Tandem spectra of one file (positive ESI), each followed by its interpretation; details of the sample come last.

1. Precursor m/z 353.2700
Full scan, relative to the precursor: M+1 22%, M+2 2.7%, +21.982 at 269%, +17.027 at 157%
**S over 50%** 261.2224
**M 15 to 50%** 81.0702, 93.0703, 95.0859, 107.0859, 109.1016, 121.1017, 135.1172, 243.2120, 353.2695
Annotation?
Fragment formulas: 261.2224 C18H29O+, 81.0702 C6H9+. [M+H]+ of MG 18:3, C21H36O4. RT 1.8 min. CE 30.

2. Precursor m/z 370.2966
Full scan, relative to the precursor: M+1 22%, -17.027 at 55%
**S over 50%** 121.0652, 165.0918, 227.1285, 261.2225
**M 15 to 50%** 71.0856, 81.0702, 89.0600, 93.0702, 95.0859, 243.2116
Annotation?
Peaks explained: 261.2225 C18H29O+, 227.1285 C12H19O4+, 165.0918 C10H13O2+, 121.0652 C8H9O+. Ion C21H40NO4+, likely [M+NH4]+ of C21H36O4; structure open. RT 1.8 min. CE 30.

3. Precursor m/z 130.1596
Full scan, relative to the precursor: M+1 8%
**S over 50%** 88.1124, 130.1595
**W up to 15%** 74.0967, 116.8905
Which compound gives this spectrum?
Assigned ions: 88.1124 C5H14N+, 74.0967 C4H12N+. The ion is C8H20N+. Class: Organonitrogen compounds. RT 1.8 min. CE 30.

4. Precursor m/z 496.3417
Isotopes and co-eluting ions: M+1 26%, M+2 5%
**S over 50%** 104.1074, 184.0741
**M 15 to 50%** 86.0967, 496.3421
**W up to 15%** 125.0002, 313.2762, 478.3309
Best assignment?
Peaks explained: 478.3309 C24H49NO6P+, 184.0741 C5H15NO4P+, 104.1074 C5H14NO+, 86.0967 C5H12N+. LPC 16:0, C24H50NO7P, [M+H]+; lysophosphatidylcholine by its class-specific fragments. RT 1.8 min. CE 30.

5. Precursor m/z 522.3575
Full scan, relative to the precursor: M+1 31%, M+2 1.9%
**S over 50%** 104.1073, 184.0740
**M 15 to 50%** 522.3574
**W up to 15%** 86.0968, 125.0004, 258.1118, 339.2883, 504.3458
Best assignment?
Assigned ions: 184.0740 C5H15NO4P+, 104.1073 C5H14NO+. Fragments are those of a lysophosphatidylcholine. Mass fits LPC 18:1, C26H52NO7P, as [M+H]+. RT 1.8 min. CE 30.

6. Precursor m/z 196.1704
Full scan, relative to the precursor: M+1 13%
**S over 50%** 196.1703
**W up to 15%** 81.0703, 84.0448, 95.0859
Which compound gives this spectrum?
Assigned ions: 95.0859 C7H11+, 84.0448 C4H6NO+, 81.0703 C6H9+. The ion is C12H22NO+. RT 1.8 min. CE 30.

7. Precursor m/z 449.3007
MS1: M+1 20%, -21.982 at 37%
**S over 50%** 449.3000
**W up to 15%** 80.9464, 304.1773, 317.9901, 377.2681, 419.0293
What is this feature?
Unassigned. RT 1.8 min. CE 30.

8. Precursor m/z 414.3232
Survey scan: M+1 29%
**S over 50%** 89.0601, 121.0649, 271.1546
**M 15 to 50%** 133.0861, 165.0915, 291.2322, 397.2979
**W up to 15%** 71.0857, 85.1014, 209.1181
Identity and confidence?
The ion is C23H44NO5+. RT 1.8 min. CE 30.

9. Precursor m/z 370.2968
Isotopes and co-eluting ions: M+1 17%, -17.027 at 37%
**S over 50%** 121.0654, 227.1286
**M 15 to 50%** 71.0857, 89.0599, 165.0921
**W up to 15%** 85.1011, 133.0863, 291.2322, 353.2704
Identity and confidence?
Fragments: 353.2704 C21H37O4+, 227.1286 C12H19O4+, 165.0921 C10H13O2+, 121.0654 C8H9O+, 85.1011 C6H13+, 71.0857 C5H11+. Ion C21H40NO4+, likely [M+NH4]+ of C21H36O4; structure open. Class: Phenol ethers. RT 1.8 min. CE 30.
Ranked candidates for C21H36O4 [M+NH4]+: CCCCCCC(C)(C)c1ccc(OCCOCCOCCO)cc1 29%; not listed 71%

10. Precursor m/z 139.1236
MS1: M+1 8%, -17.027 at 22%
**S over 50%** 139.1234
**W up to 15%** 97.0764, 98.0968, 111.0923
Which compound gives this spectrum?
Fragments: 111.0923 C6H11N2+, 98.0968 C6H12N+, 97.0764 C5H9N2+. The ion is C8H15N2+. RT 1.8 min. CE 30.

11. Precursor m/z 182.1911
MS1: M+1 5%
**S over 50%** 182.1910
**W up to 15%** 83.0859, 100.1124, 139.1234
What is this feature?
Fragments: 100.1124 C6H14N+, 83.0859 C6H11+. The ion is C12H24N+. RT 1.8 min. CE 30.

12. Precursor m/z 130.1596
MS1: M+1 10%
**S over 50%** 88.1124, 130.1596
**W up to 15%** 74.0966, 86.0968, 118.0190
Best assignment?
Fragment formulas: 88.1124 C5H14N+, 74.0966 C4H12N+. The ion is C8H20N+. Class: Organonitrogen compounds. RT 1.8 min. CE 30.

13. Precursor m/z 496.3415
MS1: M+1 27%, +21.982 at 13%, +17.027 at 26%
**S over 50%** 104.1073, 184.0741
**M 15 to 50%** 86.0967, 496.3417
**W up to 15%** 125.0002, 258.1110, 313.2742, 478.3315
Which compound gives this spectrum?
LPC 16:0, C24H50NO7P, [M+H]+; lysophosphatidylcholine by its class-specific fragments. RT 1.8 min. CE 30.

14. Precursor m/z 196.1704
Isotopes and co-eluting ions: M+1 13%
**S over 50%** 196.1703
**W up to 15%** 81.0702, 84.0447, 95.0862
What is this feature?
Peaks explained: 95.0862 C7H11+, 84.0447 C4H6NO+. The ion is C12H22NO+. RT 1.8 min. CE 30.

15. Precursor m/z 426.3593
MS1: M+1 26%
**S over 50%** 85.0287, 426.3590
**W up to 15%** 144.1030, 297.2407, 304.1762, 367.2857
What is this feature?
CAR 18:1, C25H47NO4, [M+H]+; acylcarnitine by its class-specific fragments. RT 1.8 min. CE 30.

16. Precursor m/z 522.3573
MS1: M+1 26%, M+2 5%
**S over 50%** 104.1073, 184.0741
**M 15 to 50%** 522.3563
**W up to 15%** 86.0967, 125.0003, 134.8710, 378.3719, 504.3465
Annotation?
Assigned ions: 184.0741 C5H15NO4P+, 104.1073 C5H14NO+, 86.0967 C5H12N+. [M+H]+ of LPC 18:1, C26H52NO7P (rule-based lipid annotation). RT 1.8 min. CE 30.

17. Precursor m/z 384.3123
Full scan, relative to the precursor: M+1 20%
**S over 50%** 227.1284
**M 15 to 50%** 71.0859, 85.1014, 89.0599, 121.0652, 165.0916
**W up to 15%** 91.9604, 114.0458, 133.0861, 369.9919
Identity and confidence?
Peaks explained: 227.1284 C12H19O4+, 121.0652 C8H9O+. Ion C22H42NO4+, likely [M+NH4]+ of C22H38O4; structure open. RT 1.8 min. CE 30.
Ranked candidates for C22H38O4 [M+NH4]+: 2-[2-(2-decoxyethoxy)ethoxy]ethoxybenzene, CCCCCCCCCCOCCOCCOCCOc1ccccc1 12%; not listed 88%

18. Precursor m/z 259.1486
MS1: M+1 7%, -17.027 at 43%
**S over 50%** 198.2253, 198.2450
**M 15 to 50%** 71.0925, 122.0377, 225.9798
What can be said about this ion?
No annotation. RT 1.8 min. CE 30.

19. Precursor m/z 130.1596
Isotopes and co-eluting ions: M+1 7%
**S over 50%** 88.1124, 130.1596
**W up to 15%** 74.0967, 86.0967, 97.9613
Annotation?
Assigned ions: 88.1124 C5H14N+, 74.0967 C4H12N+. The ion is C8H20N+. Class: Organonitrogen compounds. RT 1.9 min. CE 30.

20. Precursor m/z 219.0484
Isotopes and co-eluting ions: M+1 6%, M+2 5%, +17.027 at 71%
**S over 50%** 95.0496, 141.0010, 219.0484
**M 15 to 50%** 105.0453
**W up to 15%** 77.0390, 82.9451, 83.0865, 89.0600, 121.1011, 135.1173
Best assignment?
Assigned ions: 141.0010 C6H5O2S+, 95.0496 C6H7O+. The ion is C12H11O2S+. RT 1.9 min. CE 30.

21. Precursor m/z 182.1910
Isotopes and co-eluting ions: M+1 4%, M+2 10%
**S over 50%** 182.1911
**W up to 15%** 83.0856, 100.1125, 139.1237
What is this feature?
Fragment formulas: 100.1125 C6H14N+, 83.0856 C6H11+. The ion is C12H24N+. RT 1.9 min. CE 30.

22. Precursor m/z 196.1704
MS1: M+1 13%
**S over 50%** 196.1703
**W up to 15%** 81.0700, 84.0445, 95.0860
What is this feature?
Fragments: 95.0860 C7H11+, 84.0445 C4H6NO+, 81.0700 C6H9+. The ion is C12H22NO+. RT 1.9 min. CE 30.

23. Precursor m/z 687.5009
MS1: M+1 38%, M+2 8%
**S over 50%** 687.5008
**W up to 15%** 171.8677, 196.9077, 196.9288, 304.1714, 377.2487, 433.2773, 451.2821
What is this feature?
Not annotated. RT 1.9 min. CE 30.

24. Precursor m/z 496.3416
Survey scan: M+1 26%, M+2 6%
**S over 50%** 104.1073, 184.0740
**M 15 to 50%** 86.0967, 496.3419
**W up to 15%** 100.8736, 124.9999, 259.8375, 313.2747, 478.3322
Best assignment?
Fragments: 478.3322 C24H49NO6P+, 184.0740 C5H15NO4P+, 104.1073 C5H14NO+, 86.0967 C5H12N+. Fragments are those of a lysophosphatidylcholine. Mass fits LPC 16:0, C24H50NO7P, as [M+H]+. RT 1.9 min. CE 30.

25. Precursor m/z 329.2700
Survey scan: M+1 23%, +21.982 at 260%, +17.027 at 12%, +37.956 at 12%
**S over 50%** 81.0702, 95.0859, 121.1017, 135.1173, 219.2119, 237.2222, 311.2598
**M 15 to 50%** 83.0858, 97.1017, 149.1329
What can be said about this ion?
Assigned ions: 237.2222 C16H29O+, 219.2119 C16H27+, 135.1173 C10H15+, 121.1017 C9H13+. Ion C19H37O4+, likely [M+H]+ of C19H36O4; structure open. RT 1.9 min. CE 30.

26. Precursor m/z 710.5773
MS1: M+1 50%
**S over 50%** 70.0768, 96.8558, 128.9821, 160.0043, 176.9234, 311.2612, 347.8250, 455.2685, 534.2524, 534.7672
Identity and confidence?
No annotation. RT 1.9 min. CE 30.

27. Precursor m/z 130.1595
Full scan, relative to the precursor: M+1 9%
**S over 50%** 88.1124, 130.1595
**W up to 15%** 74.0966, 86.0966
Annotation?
The ion is C8H20N+. RT 1.9 min. CE 30.

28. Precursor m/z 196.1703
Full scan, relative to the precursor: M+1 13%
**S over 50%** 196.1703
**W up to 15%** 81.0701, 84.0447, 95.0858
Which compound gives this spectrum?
Peaks explained: 95.0858 C7H11+, 84.0447 C4H6NO+, 81.0701 C6H9+. The ion is C12H22NO+. RT 1.9 min. CE 30.

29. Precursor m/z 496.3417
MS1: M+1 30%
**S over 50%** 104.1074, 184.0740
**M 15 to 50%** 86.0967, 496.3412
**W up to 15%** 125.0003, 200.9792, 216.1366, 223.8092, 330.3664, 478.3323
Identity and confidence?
Peaks explained: 184.0740 C5H15NO4P+, 104.1074 C5H14NO+, 86.0967 C5H12N+. lysophosphatidylcholine; LPC 16:0; C24H50NO7P; [M+H]+. RT 1.9 min. CE 30.

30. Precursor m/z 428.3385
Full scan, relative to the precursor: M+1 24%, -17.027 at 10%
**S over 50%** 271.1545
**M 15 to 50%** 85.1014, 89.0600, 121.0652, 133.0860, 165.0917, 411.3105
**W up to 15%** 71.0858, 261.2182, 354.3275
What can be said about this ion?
Fragments: 271.1545 C14H23O5+, 165.0917 C10H13O2+, 121.0652 C8H9O+, 85.1014 C6H13+. Ion C24H46NO5+, likely [M+NH4]+ of C24H42O5; structure open. RT 1.9 min. CE 30.

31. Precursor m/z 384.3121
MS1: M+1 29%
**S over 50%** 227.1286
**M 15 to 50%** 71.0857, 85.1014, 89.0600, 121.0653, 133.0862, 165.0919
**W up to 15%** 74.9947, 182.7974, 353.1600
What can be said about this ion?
Main product ions: 227.1286 C12H19O4+, 165.0919 C10H13O2+, 121.0653 C8H9O+, 85.1014 C6H13+, 71.0857 C5H11+. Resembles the [M+NH4]+ spectrum of MG 18:3 (m/z 370.2952); the precursor differs by +CH2. Formula C22H38O4, [M+NH4]+. Probably one more CH2 (methylated form or homolog); the site is not known. The link is tentative. RT 1.9 min. CE 30.

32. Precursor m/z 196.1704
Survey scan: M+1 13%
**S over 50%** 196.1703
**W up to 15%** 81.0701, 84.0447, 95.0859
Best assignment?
Peaks explained: 95.0859 C7H11+, 84.0447 C4H6NO+. The ion is C12H22NO+. RT 1.9 min. CE 30.

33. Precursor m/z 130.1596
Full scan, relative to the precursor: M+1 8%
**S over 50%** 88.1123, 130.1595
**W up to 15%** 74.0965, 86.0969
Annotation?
Main product ions: 88.1123 C5H14N+, 74.0965 C4H12N+. The ion is C8H20N+. Class: Organonitrogen compounds. RT 1.9 min. CE 30.

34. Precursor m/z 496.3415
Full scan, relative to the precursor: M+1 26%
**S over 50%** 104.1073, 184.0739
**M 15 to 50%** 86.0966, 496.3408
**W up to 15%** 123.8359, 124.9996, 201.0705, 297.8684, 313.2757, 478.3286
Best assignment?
Assigned ions: 184.0739 C5H15NO4P+, 104.1073 C5H14NO+. Lipid: LPC 16:0 (C24H50NO7P, [M+H]+). RT 1.9 min. CE 30.

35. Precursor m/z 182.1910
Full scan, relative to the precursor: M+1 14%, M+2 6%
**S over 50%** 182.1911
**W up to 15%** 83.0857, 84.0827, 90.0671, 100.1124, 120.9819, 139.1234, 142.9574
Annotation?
Fragment formulas: 100.1124 C6H14N+, 83.0857 C6H11+. The ion is C12H24N+. RT 2.0 min. CE 30.

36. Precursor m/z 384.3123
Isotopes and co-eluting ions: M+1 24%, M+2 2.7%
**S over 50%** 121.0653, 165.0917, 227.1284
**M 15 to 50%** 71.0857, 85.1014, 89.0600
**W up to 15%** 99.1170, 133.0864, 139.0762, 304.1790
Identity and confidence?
Fragment formulas: 227.1284 C12H19O4+, 165.0917 C10H13O2+, 121.0653 C8H9O+. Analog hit: MG 18:3 | [M+NH4]+ | delta +14.0157 | +CH2. Ion C22H42NO4+, neutral C22H38O4. Likely change: one more CH2 (methylated form or homolog). The link is tentative. RT 2.0 min. CE 30.

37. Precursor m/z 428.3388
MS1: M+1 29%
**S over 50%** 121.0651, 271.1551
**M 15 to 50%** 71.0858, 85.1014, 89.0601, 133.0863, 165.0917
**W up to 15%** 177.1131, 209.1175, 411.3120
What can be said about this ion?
Fragments: 411.3120 C24H43O5+, 271.1551 C14H23O5+, 165.0917 C10H13O2+, 121.0651 C8H9O+, 85.1014 C6H13+, 71.0858 C5H11+. The ion is C24H46NO5+. RT 2.0 min. CE 30.

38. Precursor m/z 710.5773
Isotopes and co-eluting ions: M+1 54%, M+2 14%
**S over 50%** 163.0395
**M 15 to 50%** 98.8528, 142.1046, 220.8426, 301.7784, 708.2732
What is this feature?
No confident match or formula. RT 2.0 min. CE 30.

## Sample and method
Sample origin: Homo sapiens
MS platform: Thermo Q Exactive Plus Orbitrap
Method: CSH, positive mode
Material: jejunum lumen supernatant
Time: time point 8
Sample: factor: Time point 8
Dataset: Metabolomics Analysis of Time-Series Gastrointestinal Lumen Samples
